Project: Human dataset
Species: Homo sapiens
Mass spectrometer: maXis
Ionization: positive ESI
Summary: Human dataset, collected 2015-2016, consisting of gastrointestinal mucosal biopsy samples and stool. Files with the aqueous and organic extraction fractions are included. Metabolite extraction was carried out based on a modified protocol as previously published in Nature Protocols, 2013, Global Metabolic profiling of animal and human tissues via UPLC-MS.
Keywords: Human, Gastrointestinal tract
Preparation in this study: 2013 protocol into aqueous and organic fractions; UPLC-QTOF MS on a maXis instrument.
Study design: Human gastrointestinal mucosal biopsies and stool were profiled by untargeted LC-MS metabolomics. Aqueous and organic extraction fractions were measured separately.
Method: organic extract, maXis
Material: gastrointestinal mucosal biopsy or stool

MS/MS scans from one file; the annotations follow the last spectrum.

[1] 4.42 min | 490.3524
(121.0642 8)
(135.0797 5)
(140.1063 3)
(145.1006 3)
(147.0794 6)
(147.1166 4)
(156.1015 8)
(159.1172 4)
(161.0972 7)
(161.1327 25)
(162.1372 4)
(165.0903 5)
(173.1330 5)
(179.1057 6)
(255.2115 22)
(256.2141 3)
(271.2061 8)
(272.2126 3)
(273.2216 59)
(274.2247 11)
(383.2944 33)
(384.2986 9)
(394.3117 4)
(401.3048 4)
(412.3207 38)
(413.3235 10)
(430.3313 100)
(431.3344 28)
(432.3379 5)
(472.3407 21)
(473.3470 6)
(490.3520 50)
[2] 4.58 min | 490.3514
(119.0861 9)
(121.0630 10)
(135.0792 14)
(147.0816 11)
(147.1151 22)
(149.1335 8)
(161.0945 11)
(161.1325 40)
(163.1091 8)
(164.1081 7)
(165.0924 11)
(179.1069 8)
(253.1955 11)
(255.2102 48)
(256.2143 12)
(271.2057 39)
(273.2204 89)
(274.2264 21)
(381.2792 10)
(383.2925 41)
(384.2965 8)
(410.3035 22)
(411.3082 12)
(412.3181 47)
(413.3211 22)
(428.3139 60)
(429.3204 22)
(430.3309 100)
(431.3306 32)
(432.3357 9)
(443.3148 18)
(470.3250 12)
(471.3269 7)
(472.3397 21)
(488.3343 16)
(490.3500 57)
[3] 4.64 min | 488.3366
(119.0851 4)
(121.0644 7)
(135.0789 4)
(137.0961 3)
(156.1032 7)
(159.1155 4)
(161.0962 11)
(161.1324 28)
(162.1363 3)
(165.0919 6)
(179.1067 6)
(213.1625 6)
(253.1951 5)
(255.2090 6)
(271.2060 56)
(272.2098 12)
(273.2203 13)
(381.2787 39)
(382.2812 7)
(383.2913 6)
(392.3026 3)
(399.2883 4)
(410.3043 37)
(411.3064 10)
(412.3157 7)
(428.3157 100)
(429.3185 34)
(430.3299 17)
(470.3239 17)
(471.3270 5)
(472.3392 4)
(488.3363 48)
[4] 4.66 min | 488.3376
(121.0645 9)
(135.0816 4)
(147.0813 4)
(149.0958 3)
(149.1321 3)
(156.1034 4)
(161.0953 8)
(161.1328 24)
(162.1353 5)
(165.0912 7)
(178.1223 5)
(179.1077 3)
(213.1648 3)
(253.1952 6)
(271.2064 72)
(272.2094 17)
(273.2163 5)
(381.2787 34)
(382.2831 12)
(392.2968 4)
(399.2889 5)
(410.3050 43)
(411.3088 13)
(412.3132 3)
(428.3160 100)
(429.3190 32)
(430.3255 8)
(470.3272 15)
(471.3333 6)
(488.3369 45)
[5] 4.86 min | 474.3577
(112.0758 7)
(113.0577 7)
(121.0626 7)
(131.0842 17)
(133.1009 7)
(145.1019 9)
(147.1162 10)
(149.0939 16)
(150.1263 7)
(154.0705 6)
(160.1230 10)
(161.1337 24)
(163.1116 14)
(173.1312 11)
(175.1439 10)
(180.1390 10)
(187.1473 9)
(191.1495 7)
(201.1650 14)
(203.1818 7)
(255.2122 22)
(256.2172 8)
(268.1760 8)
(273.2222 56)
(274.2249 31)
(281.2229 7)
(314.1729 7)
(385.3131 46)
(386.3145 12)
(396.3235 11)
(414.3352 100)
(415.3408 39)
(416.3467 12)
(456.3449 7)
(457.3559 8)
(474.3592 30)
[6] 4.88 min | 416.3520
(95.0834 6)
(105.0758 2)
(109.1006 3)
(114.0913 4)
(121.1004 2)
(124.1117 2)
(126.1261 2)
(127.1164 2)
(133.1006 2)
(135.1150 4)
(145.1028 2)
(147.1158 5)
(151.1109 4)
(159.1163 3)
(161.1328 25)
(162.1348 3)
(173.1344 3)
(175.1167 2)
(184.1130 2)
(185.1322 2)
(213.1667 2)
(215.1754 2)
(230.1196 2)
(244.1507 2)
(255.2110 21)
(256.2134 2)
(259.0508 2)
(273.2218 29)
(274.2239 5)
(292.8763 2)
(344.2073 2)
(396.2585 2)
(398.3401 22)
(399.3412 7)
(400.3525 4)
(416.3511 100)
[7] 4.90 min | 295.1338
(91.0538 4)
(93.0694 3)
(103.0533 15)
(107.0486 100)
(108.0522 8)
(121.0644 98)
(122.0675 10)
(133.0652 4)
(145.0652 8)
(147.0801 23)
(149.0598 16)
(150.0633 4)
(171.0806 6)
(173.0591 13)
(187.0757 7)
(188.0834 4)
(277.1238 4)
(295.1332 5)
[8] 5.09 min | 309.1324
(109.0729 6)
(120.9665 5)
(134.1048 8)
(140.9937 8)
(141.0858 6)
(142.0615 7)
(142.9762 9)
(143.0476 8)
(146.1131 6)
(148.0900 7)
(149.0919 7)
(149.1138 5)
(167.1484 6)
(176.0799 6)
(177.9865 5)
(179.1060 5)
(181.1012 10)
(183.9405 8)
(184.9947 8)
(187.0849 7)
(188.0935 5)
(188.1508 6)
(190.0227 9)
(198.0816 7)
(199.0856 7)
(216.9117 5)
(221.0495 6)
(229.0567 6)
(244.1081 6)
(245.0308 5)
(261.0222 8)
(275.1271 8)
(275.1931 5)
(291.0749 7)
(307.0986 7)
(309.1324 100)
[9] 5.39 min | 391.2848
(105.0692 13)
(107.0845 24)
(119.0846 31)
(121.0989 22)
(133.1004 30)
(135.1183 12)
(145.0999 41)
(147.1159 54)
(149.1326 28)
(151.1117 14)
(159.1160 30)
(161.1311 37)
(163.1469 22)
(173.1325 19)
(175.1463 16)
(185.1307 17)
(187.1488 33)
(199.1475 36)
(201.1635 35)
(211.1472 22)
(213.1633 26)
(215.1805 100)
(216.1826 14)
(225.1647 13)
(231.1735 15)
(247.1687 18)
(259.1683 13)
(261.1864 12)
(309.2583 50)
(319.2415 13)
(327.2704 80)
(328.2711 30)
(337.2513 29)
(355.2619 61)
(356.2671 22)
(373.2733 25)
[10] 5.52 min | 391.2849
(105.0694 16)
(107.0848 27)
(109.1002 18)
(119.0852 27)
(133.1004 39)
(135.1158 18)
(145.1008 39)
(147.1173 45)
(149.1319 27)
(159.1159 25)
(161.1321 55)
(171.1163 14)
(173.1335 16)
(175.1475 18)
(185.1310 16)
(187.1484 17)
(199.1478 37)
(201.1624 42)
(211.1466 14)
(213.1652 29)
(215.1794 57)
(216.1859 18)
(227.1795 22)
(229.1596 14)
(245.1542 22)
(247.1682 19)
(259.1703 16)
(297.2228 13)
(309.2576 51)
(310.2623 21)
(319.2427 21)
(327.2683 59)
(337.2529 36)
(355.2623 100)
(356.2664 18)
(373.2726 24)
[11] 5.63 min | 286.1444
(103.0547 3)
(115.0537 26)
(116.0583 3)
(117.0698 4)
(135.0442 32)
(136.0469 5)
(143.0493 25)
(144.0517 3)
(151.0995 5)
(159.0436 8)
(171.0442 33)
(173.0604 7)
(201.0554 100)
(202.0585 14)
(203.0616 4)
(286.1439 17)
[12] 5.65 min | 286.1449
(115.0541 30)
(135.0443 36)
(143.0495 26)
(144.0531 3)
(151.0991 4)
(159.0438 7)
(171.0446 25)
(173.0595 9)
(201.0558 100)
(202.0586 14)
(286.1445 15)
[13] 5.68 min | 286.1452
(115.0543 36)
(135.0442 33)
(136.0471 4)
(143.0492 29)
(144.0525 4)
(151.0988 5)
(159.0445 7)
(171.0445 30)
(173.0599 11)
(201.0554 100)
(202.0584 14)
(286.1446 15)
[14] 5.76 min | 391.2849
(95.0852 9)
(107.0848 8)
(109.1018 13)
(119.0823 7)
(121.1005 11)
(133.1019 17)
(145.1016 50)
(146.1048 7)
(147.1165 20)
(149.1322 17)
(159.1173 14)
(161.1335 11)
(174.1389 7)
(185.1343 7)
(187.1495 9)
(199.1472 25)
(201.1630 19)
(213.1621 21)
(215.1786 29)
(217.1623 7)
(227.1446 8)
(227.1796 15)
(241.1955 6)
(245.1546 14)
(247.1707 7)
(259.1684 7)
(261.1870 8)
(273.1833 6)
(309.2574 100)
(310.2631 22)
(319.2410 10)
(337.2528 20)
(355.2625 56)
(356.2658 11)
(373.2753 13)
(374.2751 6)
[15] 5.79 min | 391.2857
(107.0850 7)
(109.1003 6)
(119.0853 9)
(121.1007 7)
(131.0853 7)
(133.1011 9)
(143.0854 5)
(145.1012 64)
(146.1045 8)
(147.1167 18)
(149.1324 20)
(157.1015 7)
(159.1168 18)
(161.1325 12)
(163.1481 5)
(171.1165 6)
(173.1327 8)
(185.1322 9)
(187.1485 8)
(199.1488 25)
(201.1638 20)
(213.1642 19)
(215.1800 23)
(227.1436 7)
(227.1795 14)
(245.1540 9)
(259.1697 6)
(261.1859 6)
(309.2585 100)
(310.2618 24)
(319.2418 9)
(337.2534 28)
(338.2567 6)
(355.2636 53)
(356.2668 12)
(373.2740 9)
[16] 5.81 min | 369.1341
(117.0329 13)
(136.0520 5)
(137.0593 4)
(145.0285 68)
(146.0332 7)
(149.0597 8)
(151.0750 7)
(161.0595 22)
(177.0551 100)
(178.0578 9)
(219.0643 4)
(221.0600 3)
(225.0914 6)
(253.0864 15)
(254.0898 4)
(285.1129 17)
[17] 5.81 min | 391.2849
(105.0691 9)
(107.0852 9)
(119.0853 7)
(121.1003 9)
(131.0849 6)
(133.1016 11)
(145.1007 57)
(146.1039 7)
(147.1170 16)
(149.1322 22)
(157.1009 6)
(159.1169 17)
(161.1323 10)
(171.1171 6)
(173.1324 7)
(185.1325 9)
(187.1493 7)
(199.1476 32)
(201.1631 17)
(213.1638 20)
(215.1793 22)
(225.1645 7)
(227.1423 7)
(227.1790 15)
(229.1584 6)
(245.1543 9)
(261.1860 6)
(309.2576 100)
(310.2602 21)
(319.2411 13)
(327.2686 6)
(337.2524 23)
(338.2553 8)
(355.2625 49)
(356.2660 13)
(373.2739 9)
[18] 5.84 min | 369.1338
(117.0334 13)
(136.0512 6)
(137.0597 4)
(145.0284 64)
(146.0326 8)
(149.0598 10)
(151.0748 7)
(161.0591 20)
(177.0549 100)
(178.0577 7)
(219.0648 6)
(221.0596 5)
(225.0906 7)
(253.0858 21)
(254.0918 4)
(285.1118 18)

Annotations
1 (490.3524): Composition C29H48NO5+; not identified further.
Assigned peaks: 490.3520 precursor; 472.3407 C29H46NO4+ (loss of H2O); 430.3313 C27H44NO3+ (loss of C2H4O2); 412.3207 C27H42NO2+ (loss of C2H6O3); 401.3048 C26H41O3+ (loss of C3H7NO2); 383.2944 C26H39O2+ (loss of C3H9NO3); 273.2216 C19H29O+; 271.2061 C19H27O+; 255.2115 C19H27+; 179.1057 C11H15O2+; 173.1330 C13H17+; 165.0903 C10H13O2+; 161.1327 C12H17+; 161.0972 C11H13O+; 156.1015 C8H14NO2+; 147.1166 C11H15+; 147.0794 C10H11O+; 135.0797 C9H11O+; 121.0642 C8H9O+
2 (490.3514): Composition C29H48NO5+; not identified further.
Assigned peaks: 490.3500 precursor; 472.3397 C29H46NO4+ (loss of H2O); 443.3148 C28H43O4+ (loss of CH5NO); 430.3309 C27H44NO3+ (loss of C2H4O2); 428.3139 C27H42NO3+ (loss of C2H6O2); 412.3181 C27H42NO2+ (loss of C2H6O3); 411.3082 C24H43O5+ (loss of C5H5N); 410.3035 C27H40NO2+ (loss of C2H8O3); 383.2925 C26H39O2+ (loss of C3H9NO3); 381.2792 C26H37O2+ (loss of C3H11NO3); 273.2204 C19H29O+; 271.2057 C19H27O+; 255.2102 C19H27+; 253.1955 C19H25+; 179.1069 C11H15O2+; 164.1081 C10H14NO+; 161.1325 C12H17+; 161.0945 C11H13O+; 149.1335 C11H17+; 147.1151 C11H15+; 147.0816 C10H11O+; 135.0792 C9H11O+; 119.0861 C9H11+
3 (488.3366): Likely formula C29H45NO5 ([M+H]+, ion C29H46NO5+).
Assigned peaks: 488.3363 precursor; 470.3239 C29H44NO4+ (loss of H2O); 430.3299 C27H44NO3+ (loss of C2H2O2); 428.3157 C27H42NO3+ (loss of C2H4O2); 410.3043 C27H40NO2+ (loss of C2H6O3); 383.2913 C26H39O2+ (loss of C3H7NO3); 381.2787 C26H37O2+ (loss of C3H9NO3); 273.2203 C19H29O+; 271.2060 C19H27O+; 255.2090 C19H27+; 253.1951 C19H25+; 213.1625 C16H21+; 179.1067 C11H15O2+; 165.0919 C10H13O2+; 161.1324 C12H17+; 161.0962 C11H13O+; 135.0789 C9H11O+; 121.0644 C8H9O+
4 (488.3376): Likely formula C29H45NO5 ([M+H]+, ion C29H46NO5+). Confidence 0.97.
Assigned peaks: 488.3369 precursor; 470.3272 C29H44NO4+ (loss of H2O); 428.3160 C27H42NO3+ (loss of C2H4O2); 410.3050 C27H40NO2+ (loss of C2H6O3); 399.2889 C26H39O3+ (loss of C3H7NO2); 392.2968 C27H38NO+ (loss of C2H8O4); 381.2787 C26H37O2+ (loss of C3H9NO3); 271.2064 C19H27O+; 253.1952 C19H25+; 178.1223 C11H16NO+; 165.0912 C10H13O2+; 161.1328 C12H17+; 161.0953 C11H13O+; 135.0816 C9H11O+; 121.0645 C8H9O+
5 (474.3577): Composition C29H48NO4+; not identified further.
Assigned peaks: 474.3592 precursor; 456.3449 C29H46NO3+ (loss of H2O); 414.3352 C27H44NO2+ (loss of C2H4O2); 396.3235 C27H42NO+ (loss of C2H6O3); 273.2222 C19H29O+; 255.2122 C19H27+; 201.1650 C15H21+; 187.1473 C14H19+; 180.1390 C11H18NO+; 173.1312 C13H17+; 163.1116 C11H15O+; 150.1263 C10H16N+; 147.1162 C11H15+; 145.1019 C11H13+; 133.1009 C10H13+; 131.0842 C10H11+; 112.0758 C6H10NO+
6 (416.3520): Level 3: C27H45NO2 | [M+H]+ | Tomatidine or isomer | CC1CCC2(NC1)OC1CC3C4CCC5CC(O)CCC5(C)C4CCC3(C)C1C2C.
Assigned peaks: 416.3511 precursor; 398.3401 C27H44NO+ (loss of H2O); 273.2218 C19H29O+ (loss of C8H17NO); 255.2110 C19H27+ (loss of C8H19NO2); 161.1328 C12H17+; 159.1163 C12H15+; 147.1158 C11H15+; 135.1150 C10H15+; 126.1261 C8H16N+; 124.1117 C8H14N+; 114.0913 C6H12NO+
7 (295.1338): Likely formula C19H18O3 ([M+H]+, ion C19H19O3+). Confidence 0.73.
Assigned peaks: 295.1332 precursor; 187.0757 C12H11O2+ (loss of C7H8O); 173.0591 C11H9O2+ (loss of C8H10O); 171.0806 C12H11O+ (loss of C7H8O2); 149.0598 C9H9O2+ (loss of C10H10O); 147.0801 C10H11O+ (loss of C9H8O2); 145.0652 C10H9O+ (loss of C9H10O2); 133.0652 C9H9O+ (loss of C10H10O2); 121.0644 C8H9O+ (loss of C11H10O2); 107.0486 C7H7O+ (loss of C12H12O2); 103.0533 C8H7+ (loss of C11H12O3); 91.0538 C7H7+
8 (309.1324): No confident match or formula.
9 (391.2848): Putatively 12-Ketolithocholic acid (C24H38O4, [M+H]+): CC(CCC(=O)O)C1CCC2C3CCC4CC(O)CCC4(C)C3CC(=O)C12C.
Assigned peaks: 373.2733 C24H37O3+ (loss of H2O); 355.2619 C24H35O2+ (loss of 2 H2O); 337.2513 C24H33O+ (loss of 3 H2O); 327.2704 C23H35O+ (loss of CH2O2 + H2O); 319.2415 C24H31+ (loss of H8O4); 309.2583 C23H33+ (loss of CH6O4); 261.1864 C17H25O2+ (loss of C7H14O2); 259.1683 C17H23O2+ (loss of C7H16O2); 247.1687 C16H23O2+ (loss of C8H16O2); 215.1805 C16H23+ (loss of C8H16O4); 213.1633 C16H21+ (loss of C8H18O4); 211.1472 C16H19+ (loss of C8H20O4); 201.1635 C15H21+ (loss of C9H18O4); 199.1475 C15H19+ (loss of C9H20O4); 187.1488 C14H19+; 185.1307 C14H17+; 175.1463 C13H19+; 173.1325 C13H17+; 163.1469 C12H19+; 161.1311 C12H17+; 159.1160 C12H15+; 149.1326 C11H17+; 147.1159 C11H15+; 145.0999 C11H13+; 133.1004 C10H13+; 119.0846 C9H11+; 107.0845 C8H11+; 105.0692 C8H9+
10 (391.2849): Putatively 12-Ketolithocholic acid (C24H38O4, [M+H]+): CC(CCC(=O)O)C1CCC2C3CCC4CC(O)CCC4(C)C3CC(=O)C12C.
Assigned peaks: 373.2726 C24H37O3+ (loss of H2O); 355.2623 C24H35O2+ (loss of 2 H2O); 337.2529 C24H33O+ (loss of 3 H2O); 327.2683 C23H35O+ (loss of CH2O2 + H2O); 319.2427 C24H31+ (loss of H8O4); 309.2576 C23H33+ (loss of CH6O4); 259.1703 C17H23O2+ (loss of C7H16O2); 247.1682 C16H23O2+ (loss of C8H16O2); 245.1542 C16H21O2+ (loss of C8H18O2); 229.1596 C16H21O+ (loss of C8H18O3); 227.1795 C17H23+ (loss of C7H16O4); 215.1794 C16H23+ (loss of C8H16O4); 213.1652 C16H21+ (loss of C8H18O4); 211.1466 C16H19+ (loss of C8H20O4); 201.1624 C15H21+ (loss of C9H18O4); 199.1478 C15H19+ (loss of C9H20O4); 187.1484 C14H19+; 185.1310 C14H17+; 175.1475 C13H19+; 173.1335 C13H17+; 171.1163 C13H15+; 161.1321 C12H17+; 159.1159 C12H15+; 149.1319 C11H17+; 147.1173 C11H15+; 145.1008 C11H13+; 135.1158 C10H15+; 133.1004 C10H13+; 119.0852 C9H11+; 109.1002 C8H13+; 107.0848 C8H11+; 105.0694 C8H9+
11 (286.1444): Level 3: C17H19NO3 | [M+H]+ | Piperine or isomer | O=C(C=CC=Cc1ccc2c(c1)OCO2)N1CCCCC1.
Assigned peaks: 286.1439 precursor; 201.0554 C12H9O3+ (loss of C5H11N); 173.0604 C11H9O2+ (loss of C6H11NO); 171.0442 C11H7O2+ (loss of C6H13NO); 159.0436 C10H7O2+ (loss of C7H13NO); 143.0493 C10H7O+ (loss of C7H13NO2); 135.0442 C8H7O2+ (loss of C9H13NO); 117.0698 C9H9+ (loss of C8H11NO3); 115.0537 C9H7+ (loss of C8H13NO3); 103.0547 C8H7+ (loss of C9H13NO3)
12 (286.1449): Putatively Piperine (C17H19NO3, [M+H]+): O=C(C=CC=Cc1ccc2c(c1)OCO2)N1CCCCC1.
Assigned peaks: 286.1445 precursor; 201.0558 C12H9O3+ (*C(=O)C=CC=Cc1ccc2c(c1)OCO2); 173.0595 C11H9O2+ (*C=CC=Cc1ccc2c(c1)OCO2); 171.0446 C11H7O2+ (loss of C6H13NO); 159.0438 C10H7O2+ (loss of C7H13NO); 143.0495 C10H7O+ (loss of C7H13NO2); 135.0443 C8H7O2+ (loss of C9H13NO); 115.0541 C9H7+ (loss of C8H13NO3)
13 (286.1452): Putatively Piperine (C17H19NO3, [M+H]+): O=C(C=CC=Cc1ccc2c(c1)OCO2)N1CCCCC1.
Assigned peaks: 286.1446 precursor; 201.0554 C12H9O3+ (*C(=O)C=CC=Cc1ccc2c(c1)OCO2); 173.0599 C11H9O2+ (*C=CC=Cc1ccc2c(c1)OCO2); 171.0445 C11H7O2+ (loss of C6H13NO); 159.0445 C10H7O2+ (loss of C7H13NO); 143.0492 C10H7O+ (loss of C7H13NO2); 135.0442 C8H7O2+ (loss of C9H13NO); 115.0543 C9H7+ (loss of C8H13NO3)
14 (391.2849): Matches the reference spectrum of 12-Ketolithocholic acid. Formula C24H38O4, ion [M+H]+, structure CC(CCC(=O)O)C1CCC2C3CCC4CC(O)CCC4(C)C3CC(=O)C12C.
Assigned peaks: 373.2753 C24H37O3+ (loss of H2O); 355.2625 C24H35O2+ (loss of 2 H2O); 337.2528 C24H33O+ (loss of 3 H2O); 319.2410 C24H31+ (loss of H8O4); 309.2574 C23H33+ (loss of CH6O4); 259.1684 C17H23O2+ (loss of C7H16O2); 245.1546 C16H21O2+ (loss of C8H18O2); 241.1955 C18H25+ (loss of C6H14O4); 227.1796 C17H23+ (loss of C7H16O4); 215.1786 C16H23+ (loss of C8H16O4); 213.1621 C16H21+ (loss of C8H18O4); 201.1630 C15H21+ (loss of C9H18O4); 199.1472 C15H19+ (loss of C9H20O4); 187.1495 C14H19+; 161.1335 C12H17+; 159.1173 C12H15+; 149.1322 C11H17+; 147.1165 C11H15+; 145.1016 C11H13+; 133.1019 C10H13+; 121.1005 C9H13+; 109.1018 C8H13+; 107.0848 C8H11+; 95.0852 C7H11+
15 (391.2857): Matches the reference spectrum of 12-Ketolithocholic acid. Formula C24H38O4, ion [M+H]+, structure CC(CCC(=O)O)C1CCC2C3CCC4CC(O)CCC4(C)C3CC(=O)C12C.
Assigned peaks: 373.2740 C24H37O3+ (loss of H2O); 355.2636 C24H35O2+ (loss of 2 H2O); 337.2534 C24H33O+ (loss of 3 H2O); 319.2418 C24H31+ (loss of H8O4); 309.2585 C23H33+ (loss of CH6O4); 259.1697 C17H23O2+ (loss of C7H16O2); 245.1540 C16H21O2+ (loss of C8H18O2); 227.1795 C17H23+ (loss of C7H16O4); 215.1800 C16H23+ (loss of C8H16O4); 213.1642 C16H21+ (loss of C8H18O4); 201.1638 C15H21+ (loss of C9H18O4); 199.1488 C15H19+ (loss of C9H20O4); 187.1485 C14H19+; 185.1322 C14H17+; 173.1327 C13H17+; 171.1165 C13H15+; 163.1481 C12H19+; 161.1325 C12H17+; 159.1168 C12H15+; 157.1015 C12H13+; 149.1324 C11H17+; 147.1167 C11H15+; 145.1012 C11H13+; 133.1011 C10H13+; 131.0853 C10H11+; 121.1007 C9H13+; 119.0853 C9H11+; 109.1003 C8H13+; 107.0850 C8H11+
16 (369.1341): [M+H]+, C21H20O6, COc1cc(C=CC(=O)CC(=O)C=Cc2ccc(O)c(OC)c2)ccc1O, curcumin [level 2] Could also be COc1cc(C=CC(=O)C=C(O)C=Cc2ccc(O)c(OC)c2)ccc1O.
Assigned peaks: 285.1129 C17H17O4+ (loss of C4H4O2); 253.0864 C16H13O3+ (loss of C5H8O3); 225.0914 C15H13O2+ (loss of C6H8O4); 221.0600 C15H9O2+ (loss of C6H12O4); 219.0643 C12H11O4+ (loss of C9H10O2); 177.0551 C10H9O3+ (loss of C11H12O3); 161.0595 C10H9O2+; 151.0750 C9H11O2+; 149.0597 C9H9O2+; 145.0285 C9H5O2+; 137.0593 C8H9O2+; 117.0329 C8H5O+
17 (391.2849): C24H38O4, seen as [M+H]+. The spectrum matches 12-Ketolithocholic acid, CC(CCC(=O)O)C1CCC2C3CCC4CC(O)CCC4(C)C3CC(=O)C12C (MSI level 2).
Assigned peaks: 373.2739 C24H37O3+ (loss of H2O); 355.2625 C24H35O2+ (loss of 2 H2O); 337.2524 C24H33O+ (loss of 3 H2O); 327.2686 C23H35O+ (loss of CH2O2 + H2O); 319.2411 C24H31+ (loss of H8O4); 309.2576 C23H33+ (loss of CH6O4); 245.1543 C16H21O2+ (loss of C8H18O2); 229.1584 C16H21O+ (loss of C8H18O3); 227.1790 C17H23+ (loss of C7H16O4); 215.1793 C16H23+ (loss of C8H16O4); 213.1638 C16H21+ (loss of C8H18O4); 201.1631 C15H21+ (loss of C9H18O4); 199.1476 C15H19+ (loss of C9H20O4); 187.1493 C14H19+; 185.1325 C14H17+; 173.1324 C13H17+; 171.1171 C13H15+; 161.1323 C12H17+; 159.1169 C12H15+; 157.1009 C12H13+; 149.1322 C11H17+; 147.1170 C11H15+; 145.1007 C11H13+; 133.1016 C10H13+; 131.0849 C10H11+; 121.1003 C9H13+; 119.0853 C9H11+; 107.0852 C8H11+; 105.0691 C8H9+
18 (369.1338): [M+H]+ of curcumin (C21H20O6); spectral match. COc1cc(C=CC(=O)CC(=O)C=Cc2ccc(O)c(OC)c2)ccc1O The isomer COc1cc(C=CC(=O)C=C(O)C=Cc2ccc(O)c(OC)c2)ccc1O fits about as well.
Assigned peaks: 285.1118 C17H17O4+ (loss of C4H4O2); 253.0858 C16H13O3+ (loss of C5H8O3); 225.0906 C15H13O2+ (loss of C6H8O4); 221.0596 C15H9O2+ (loss of C6H12O4); 219.0648 C12H11O4+ (loss of C9H10O2); 177.0549 C10H9O3+ (loss of C11H12O3); 161.0591 C10H9O2+; 151.0748 C9H11O2+; 149.0598 C9H9O2+; 145.0284 C9H5O2+; 137.0597 C8H9O2+; 117.0334 C8H5O+
